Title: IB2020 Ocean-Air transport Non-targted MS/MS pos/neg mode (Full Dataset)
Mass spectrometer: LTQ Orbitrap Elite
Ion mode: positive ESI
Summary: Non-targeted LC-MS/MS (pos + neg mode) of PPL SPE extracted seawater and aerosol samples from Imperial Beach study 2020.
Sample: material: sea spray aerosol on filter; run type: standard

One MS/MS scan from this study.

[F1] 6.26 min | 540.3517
(72.081,6.2)(C4H10N+) (116.107,100.0)(C6H14NO+) (158.117,25.1)(C8H16NO2+) (540.345,6.3)
Call: Ion formula C29H50NO8+; adduct and structure open. Likely class: Organooxygen compounds. (p = 0.99)
